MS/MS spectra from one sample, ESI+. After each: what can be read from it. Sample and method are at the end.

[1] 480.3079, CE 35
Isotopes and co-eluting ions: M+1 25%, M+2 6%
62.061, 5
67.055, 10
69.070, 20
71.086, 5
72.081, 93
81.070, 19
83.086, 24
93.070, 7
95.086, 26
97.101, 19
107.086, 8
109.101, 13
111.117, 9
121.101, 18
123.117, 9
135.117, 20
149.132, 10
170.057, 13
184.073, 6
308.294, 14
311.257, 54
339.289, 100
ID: The ion is C23H47NO7P+. (p = 0.99). Observed at 1.7 min.
Peaks: 62.061: C2H8NO+ | 67.055: C5H7+ | 69.070: C5H9+ | 71.086: C5H11+ | 72.081: C4H10N+ | 81.070: C6H9+ | 83.086: C6H11+ | 93.070: C7H9+ | 95.086: C7H11+ | 97.101: C7H13+ | 107.086: C8H11+ | 109.101: C8H13+ | 111.117: C8H15+ | 121.101: C9H13+ | 123.117: C9H15+ | 135.117: C10H15+ | 149.132: C11H17+ | 170.057: C4H13NO4P+ | 184.073: C5H15NO4P+ | 308.294: C20H38NO+ (loss of C3H9O6P) | 311.257: C19H35O3+ (loss of C4H12NO4P) | 339.289: C21H39O3+ (loss of C2H8NO4P)

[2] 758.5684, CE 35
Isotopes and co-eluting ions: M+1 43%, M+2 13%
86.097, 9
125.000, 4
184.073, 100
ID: PC 34:2, C42H80NO8P, [M+H]+; phosphatidylcholine by its class-specific fragments. Observed at 1.4 min.
Peaks: 86.097: C5H12N+ | 125.000: C2H6O4P+ | 184.073: C5H15NO4P+

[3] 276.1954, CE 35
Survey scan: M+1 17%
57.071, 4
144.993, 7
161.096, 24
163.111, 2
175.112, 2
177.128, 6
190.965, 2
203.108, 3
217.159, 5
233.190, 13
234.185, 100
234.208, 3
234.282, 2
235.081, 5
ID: The ion is C17H26NO2+. (p = 0.93). Observed at 1.0 min.
Possible structures for C17H25NO2 [M+H]+ (probability): 10% CC(C)(C)c1cc(C2CC(=O)N2)cc(C(C)(C)C)c1O (in silico) | 3% 3-(3,5-ditert-butyl-2-hydroxyphenyl)prop-2-enamide, CC(C)(C)c1cc(C=CC(N)=O)c(O)c(C(C)(C)C)c1 | 87% not listed
Peaks: 57.071: C4H9+ | 161.096: C11H13O+ (loss of C6H13NO) | 177.128: C12H17O+ (loss of C5H9NO) | 217.159: C15H21O+ (loss of C2H5NO) | 233.190: C16H25O+ (loss of HNCO) | 234.185: C15H24NO+ (loss of C2H2O)

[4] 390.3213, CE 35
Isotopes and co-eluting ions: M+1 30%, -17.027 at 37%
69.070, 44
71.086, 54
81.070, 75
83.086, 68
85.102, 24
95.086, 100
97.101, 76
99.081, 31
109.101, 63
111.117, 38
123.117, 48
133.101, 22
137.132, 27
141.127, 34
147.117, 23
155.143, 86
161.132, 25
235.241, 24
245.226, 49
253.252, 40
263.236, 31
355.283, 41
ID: The ion is C21H44NO5+. (p = 0.99). Observed at 1.6 min.
Peaks: 69.070: C5H9+ | 71.086: C5H11+ | 81.070: C6H9+ | 83.086: C6H11+ | 85.102: C6H13+ | 95.086: C7H11+ | 97.101: C7H13+ | 99.081: C6H11O+ | 109.101: C8H13+ | 111.117: C8H15+ | 123.117: C9H15+ | 133.101: C10H13+ | 137.132: C10H17+ | 141.127: C9H17O+ | 147.117: C11H15+ | 155.143: C10H19O+ | 161.132: C12H17+ | 245.226: C18H29+ (loss of C3H15NO5) | 253.252: C17H33O+ (loss of C4H11NO4) | 263.236: C18H31O+ (loss of C3H13NO4) | 355.283: C21H39O4+ (loss of H2O + NH3)

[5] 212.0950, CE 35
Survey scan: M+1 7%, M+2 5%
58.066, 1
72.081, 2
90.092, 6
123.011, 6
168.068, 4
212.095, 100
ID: The ion is C7H18NO4S+. (p = 1.00). Observed at 0.5 min.
Possible structures for C7H17NO4S [M+H]+ (probability): 30% C[N+](C)(CCO)CCCS(=O)(=O)[O-] | 70% not listed
Peaks: 58.066: C3H8N+ (loss of C4H10O4S) | 72.081: C4H10N+ (loss of C3H8O4S) | 90.092: C4H12NO+ (loss of C3H6O3S) | 123.011: C3H7O3S+ (loss of C4H11NO) | 168.068: C5H14NO3S+ (loss of C2H4O) | 212.095: C7H18NO4S+ (precursor)

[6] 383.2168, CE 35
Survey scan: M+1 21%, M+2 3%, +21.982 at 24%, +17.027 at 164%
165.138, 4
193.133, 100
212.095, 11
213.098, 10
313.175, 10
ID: No confident match or formula. Observed at 1.1 min.

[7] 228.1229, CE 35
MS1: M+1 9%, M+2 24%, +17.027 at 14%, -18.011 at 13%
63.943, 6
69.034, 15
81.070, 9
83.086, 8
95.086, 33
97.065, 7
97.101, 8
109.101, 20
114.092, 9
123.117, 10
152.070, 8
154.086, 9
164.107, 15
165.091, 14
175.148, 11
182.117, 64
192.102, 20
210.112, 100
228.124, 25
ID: The ion is C11H18NO4+. (p = 1.00). Observed at 1.1 min.
Peaks: 69.034: C4H5O+ (loss of C7H13NO3) | 81.070: C6H9+ (loss of C5H9NO4) | 83.086: C6H11+ (loss of C5H7NO4) | 95.086: C7H11+ (loss of C4H7NO4) | 97.065: C6H9O+ (loss of C5H9NO3) | 97.101: C7H13+ (loss of C4H5NO4) | 109.101: C8H13+ (loss of C3H5NO4) | 114.092: C6H12NO+ (loss of C5H6O3) | 123.117: C9H15+ (loss of C2H3NO4) | 152.070: C8H10NO2+ (loss of C3H8O2) | 154.086: C8H12NO2+ (loss of C3H6O2) | 164.107: C10H14NO+ (loss of CH2O2 + H2O) | 165.091: C10H13O2+ (loss of CH5NO2) | 182.117: C10H16NO2+ (loss of CH2O2) | 192.102: C11H14NO2+ (loss of 2 H2O) | 210.112: C11H16NO3+ (loss of H2O) | 228.124: C11H18NO4+ (precursor)

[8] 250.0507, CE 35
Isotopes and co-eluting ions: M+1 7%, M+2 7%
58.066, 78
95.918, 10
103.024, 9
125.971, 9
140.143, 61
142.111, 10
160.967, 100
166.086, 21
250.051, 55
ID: The ion is C7H17KNO4S+. This ion alone may not settle the call. (p = 0.96). Observed at 0.8 min.
Peaks: 58.066: C3H8N+ (loss of C4H9KO4S) | 160.967: C3H6KO3S+ (loss of C4H11NO) | 250.051: C7H17KNO4S+ (precursor)

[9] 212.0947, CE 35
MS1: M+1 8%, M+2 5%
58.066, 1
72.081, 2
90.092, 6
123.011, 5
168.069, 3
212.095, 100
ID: The ion is C7H18NO4S+. (p = 1.00). Observed at 0.1 min.
Peaks: 58.066: C3H8N+ (loss of C4H10O4S) | 72.081: C4H10N+ (loss of C3H8O4S) | 90.092: C4H12NO+ (loss of C3H6O3S) | 123.011: C3H7O3S+ (loss of C4H11NO) | 168.069: C5H14NO3S+ (loss of C2H4O) | 212.095: C7H18NO4S+ (precursor)

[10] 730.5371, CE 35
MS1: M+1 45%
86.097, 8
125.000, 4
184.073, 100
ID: [M+H]+ of PC 32:2, C40H76NO8P (rule-based lipid annotation). Observed at 1.5 min.
Peaks: 86.097: C5H12N+ | 125.000: C2H6O4P+ | 184.073: C5H15NO4P+

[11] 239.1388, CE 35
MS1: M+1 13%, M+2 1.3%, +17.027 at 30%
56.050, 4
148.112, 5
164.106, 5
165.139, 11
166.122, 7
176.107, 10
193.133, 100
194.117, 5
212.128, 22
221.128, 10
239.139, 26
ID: The ion is C12H19N2O3+. (p = 0.98). Observed at 0.2 min.
Possible structures for C12H18N2O3 [M+H]+ (probability): 4% O=C(O)C1C2CNCC(C2)C2CCCC(=O)N21 | 4% 2-amino-6-(2-formyl-5-methylpyrrol-1-yl)hexanoic acid, Cc1ccc(C=O)n1CCCCC(N)C(=O)O (in silico) | 3% O=C(O)C1CC2(CN1)CC1(CCCC1)NC2=O | 89% not listed
Peaks: 148.112: C10H14N+ (loss of C2H5NO3) | 164.106: C10H14NO+ (loss of C2H5NO2) | 165.139: C10H17N2+ (loss of C2H2O3) | 166.122: C10H16NO+ (loss of C2H3NO2) | 176.107: C11H14NO+ (loss of CH5NO2) | 193.133: C11H17N2O+ (loss of CH2O2) | 194.117: C11H16NO2+ (loss of CH3NO) | 212.128: C11H18NO3+ (loss of HCN) | 221.128: C12H17N2O2+ (loss of H2O) | 239.139: C12H19N2O3+ (precursor)

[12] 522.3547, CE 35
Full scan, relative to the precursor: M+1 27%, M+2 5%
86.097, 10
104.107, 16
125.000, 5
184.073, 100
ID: Level 3: LPC 18:1 | C26H52NO7P | [M+H]+. Observed at 1.7 min.
Peaks: 86.097: C5H12N+ | 104.107: C5H14NO+ | 125.000: C2H6O4P+ | 184.073: C5H15NO4P+

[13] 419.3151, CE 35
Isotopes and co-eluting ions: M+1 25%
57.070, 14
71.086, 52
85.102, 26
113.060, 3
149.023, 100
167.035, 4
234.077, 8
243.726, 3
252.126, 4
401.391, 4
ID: The ion is C26H43O4+. (p = 1.00). Observed at 0.3 min.
Peaks: 57.070: C4H9+ | 71.086: C5H11+ | 85.102: C6H13+ | 149.023: C8H5O3+ | 167.035: C8H7O4+

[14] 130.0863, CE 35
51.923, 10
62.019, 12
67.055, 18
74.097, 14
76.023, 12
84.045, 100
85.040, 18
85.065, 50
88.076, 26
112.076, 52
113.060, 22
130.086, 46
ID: Ion C6H12NO2+, likely [M+H]+ of C6H11NO2; structure open. (p = 1.00). Observed at 1.1 min.
Peaks: 67.055: C5H7+ (loss of CH5NO2) | 74.097: C4H12N+ (loss of C2O2) | 84.045: C4H6NO+ (loss of C2H6O) | 85.065: C5H9O+ (loss of CH3NO) | 88.076: C4H10NO+ (loss of C2H2O) | 112.076: C6H10NO+ (loss of H2O) | 113.060: C6H9O2+ (loss of NH3) | 130.086: C6H12NO2+ (precursor)

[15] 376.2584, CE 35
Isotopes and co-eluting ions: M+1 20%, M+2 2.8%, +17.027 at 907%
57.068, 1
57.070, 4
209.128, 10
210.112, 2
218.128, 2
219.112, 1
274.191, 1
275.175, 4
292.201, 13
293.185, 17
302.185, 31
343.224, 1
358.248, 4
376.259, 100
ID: The ion is C21H34N3O3+. (p = 0.93). Observed at 1.5 min.
Peaks: 57.070: C4H9+ | 209.128: C11H17N2O2+ (loss of C10H17NO) | 210.112: C11H16NO3+ (loss of C10H18N2) | 218.128: C12H16N3O+ (loss of C9H18O2) | 219.112: C12H15N2O2+ (loss of C9H19NO) | 275.175: C16H23N2O2+ (loss of C5H11NO) | 292.201: C16H26N3O2+ (loss of C5H8O) | 293.185: C16H25N2O3+ (loss of C5H9N) | 302.185: C17H24N3O2+ (loss of C4H10O) | 358.248: C21H32N3O2+ (loss of H2O) | 376.259: C21H34N3O3+ (precursor)

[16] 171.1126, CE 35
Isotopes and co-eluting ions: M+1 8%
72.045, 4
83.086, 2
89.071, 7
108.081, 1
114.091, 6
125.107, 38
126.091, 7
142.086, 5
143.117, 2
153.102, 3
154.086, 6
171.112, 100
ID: The ion is C8H15N2O2+. (p = 0.99). Observed at 0.1 min.
Peaks: 72.045: C3H6NO+ (loss of C5H9NO) | 83.086: C6H11+ (loss of C2H4N2O2) | 89.071: C3H9N2O+ (loss of C5H6O) | 114.091: C6H12NO+ (loss of C2H3NO) | 125.107: C7H13N2+ (loss of CH2O2) | 126.091: C7H12NO+ (loss of CH3NO) | 142.086: C7H12NO2+ (loss of CH3N) | 143.117: C7H15N2O+ (loss of CO) | 153.102: C8H13N2O+ (loss of H2O) | 154.086: C8H12NO2+ (loss of NH3) | 171.112: C8H15N2O2+ (precursor)

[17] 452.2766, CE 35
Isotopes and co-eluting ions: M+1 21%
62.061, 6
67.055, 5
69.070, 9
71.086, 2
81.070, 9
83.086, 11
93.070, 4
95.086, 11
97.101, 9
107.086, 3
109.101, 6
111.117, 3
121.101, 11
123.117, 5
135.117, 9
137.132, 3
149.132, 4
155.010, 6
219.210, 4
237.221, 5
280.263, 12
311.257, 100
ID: Fragments are those of a lysophosphatidylethanolamine. Mass fits LPE 16:1, C21H42NO7P, as [M+H]+. Observed at 1.7 min.
Peaks: 62.061: C2H8NO+ | 67.055: C5H7+ | 69.070: C5H9+ | 81.070: C6H9+ | 83.086: C6H11+ | 95.086: C7H11+ | 97.101: C7H13+ | 109.101: C8H13+ | 121.101: C9H13+ | 123.117: C9H15+ | 135.117: C10H15+ | 155.010: C3H8O5P+ | 237.221: C16H29O+ | 280.263: C18H34NO+ (loss of C3H9O6P) | 311.257: C19H35O3+ (loss of C2H8NO4P)

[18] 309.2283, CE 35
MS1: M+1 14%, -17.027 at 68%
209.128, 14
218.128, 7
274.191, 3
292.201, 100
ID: The ion is C16H29N4O2+. (p = 1.00). Observed at 1.8 min.
Peaks: 209.128: C11H17N2O2+ (loss of C5H12N2) | 292.201: C16H26N3O2+ (loss of NH3)

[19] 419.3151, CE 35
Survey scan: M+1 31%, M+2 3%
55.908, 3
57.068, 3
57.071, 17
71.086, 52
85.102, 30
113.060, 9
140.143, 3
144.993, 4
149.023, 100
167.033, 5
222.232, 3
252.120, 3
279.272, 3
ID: The ion is C26H43O4+. Class: Benzene and substituted derivatives. (p = 1.00). Observed at 0.7 min.
Peaks: 57.071: C4H9+ | 71.086: C5H11+ | 85.102: C6H13+ | 113.060: C6H9O2+ | 149.023: C8H5O3+ | 167.033: C8H7O4+

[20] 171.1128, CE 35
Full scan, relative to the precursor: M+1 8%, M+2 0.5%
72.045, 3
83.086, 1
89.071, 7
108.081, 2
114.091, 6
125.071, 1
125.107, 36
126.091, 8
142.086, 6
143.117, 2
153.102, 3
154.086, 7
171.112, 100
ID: The ion is C8H15N2O2+. (p = 0.99). Observed at 0.5 min.
Peaks: 72.045: C3H6NO+ (loss of C5H9NO) | 89.071: C3H9N2O+ (loss of C5H6O) | 108.081: C7H10N+ (loss of CH5NO2) | 114.091: C6H12NO+ (loss of C2H3NO) | 125.107: C7H13N2+ (loss of CH2O2) | 126.091: C7H12NO+ (loss of CH3NO) | 142.086: C7H12NO2+ (loss of CH3N) | 143.117: C7H15N2O+ (loss of CO) | 153.102: C8H13N2O+ (loss of H2O) | 154.086: C8H12NO2+ (loss of NH3) | 171.112: C8H15N2O2+ (precursor)

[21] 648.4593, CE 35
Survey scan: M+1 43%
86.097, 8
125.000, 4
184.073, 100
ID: Fragments are those of a phosphatidylcholine. Mass fits PC 26:1, C34H66NO8P, as [M+H]+. Observed at 1.6 min.
Peaks: 86.097: C5H12N+ | 125.000: C2H6O4P+ | 184.073: C5H15NO4P+

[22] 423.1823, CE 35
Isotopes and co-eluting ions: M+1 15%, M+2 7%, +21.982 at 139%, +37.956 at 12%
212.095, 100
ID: The ion is C14H35N2O8S2+. This ion alone may not settle the call. (p = 0.98). Observed at 1.3 min.
Peaks: 212.095: C7H18NO4S+

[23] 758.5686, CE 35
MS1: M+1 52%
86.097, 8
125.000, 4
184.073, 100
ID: phosphatidylcholine; PC 34:2; C42H80NO8P; [M+H]+. Observed at 1.8 min.
Peaks: 86.097: C5H12N+ | 184.073: C5H15NO4P+

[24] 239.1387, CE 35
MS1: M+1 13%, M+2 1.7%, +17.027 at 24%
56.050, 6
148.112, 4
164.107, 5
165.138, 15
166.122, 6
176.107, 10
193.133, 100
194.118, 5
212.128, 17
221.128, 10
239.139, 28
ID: The ion is C12H19N2O3+. (p = 0.98). Observed at 0.6 min.
Possible structures for C12H18N2O3 [M+H]+ (probability): 4% O=C(O)C1C2CNCC(C2)C2CCCC(=O)N21 | 4% 2-amino-6-(2-formyl-5-methylpyrrol-1-yl)hexanoic acid, Cc1ccc(C=O)n1CCCCC(N)C(=O)O (in silico) | 3% O=C(O)C1CC2(CN1)CC1(CCCC1)NC2=O | 89% not listed
Peaks: 56.050: C3H6N+ (loss of C9H13NO3) | 164.107: C10H14NO+ (loss of C2H5NO2) | 165.138: C10H17N2+ (loss of C2H2O3) | 166.122: C10H16NO+ (loss of C2H3NO2) | 176.107: C11H14NO+ (loss of CH5NO2) | 193.133: C11H17N2O+ (loss of CH2O2) | 194.118: C11H16NO2+ (loss of CH3NO) | 212.128: C11H18NO3+ (loss of HCN) | 221.128: C12H17N2O2+ (loss of H2O) | 239.139: C12H19N2O3+ (precursor)

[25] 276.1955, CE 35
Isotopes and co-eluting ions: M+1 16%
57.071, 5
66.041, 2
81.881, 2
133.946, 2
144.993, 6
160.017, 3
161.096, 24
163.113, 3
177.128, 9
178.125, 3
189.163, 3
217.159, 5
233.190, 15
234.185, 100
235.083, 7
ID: The ion is C17H26NO2+. (p = 0.93). Observed at 0.4 min.
Possible structures for C17H25NO2 [M+H]+ (probability): 10% CC(C)(C)c1cc(C2CC(=O)N2)cc(C(C)(C)C)c1O (in silico) | 3% 3-(3,5-ditert-butyl-2-hydroxyphenyl)prop-2-enamide, CC(C)(C)c1cc(C=CC(N)=O)c(O)c(C(C)(C)C)c1 | 87% not listed
Peaks: 57.071: C4H9+ | 161.096: C11H13O+ (loss of C6H13NO) | 177.128: C12H17O+ (loss of C5H9NO) | 217.159: C15H21O+ (loss of C2H5NO) | 233.190: C16H25O+ (loss of HNCO) | 234.185: C15H24NO+ (loss of C2H2O)

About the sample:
Sample origin: Saccharomyces cerevisiae
Acquired on: Thermo Q Exactive Orbitrap
Extract: 80% methanol
Material: yeast cells
Medium: yeast Synthetic Complete Medium
Genotype: wild type
Dataset: A pathogenic role for histone H3 copper reductase activity in a yeast model of Friedreich’s Ataxia
Accession: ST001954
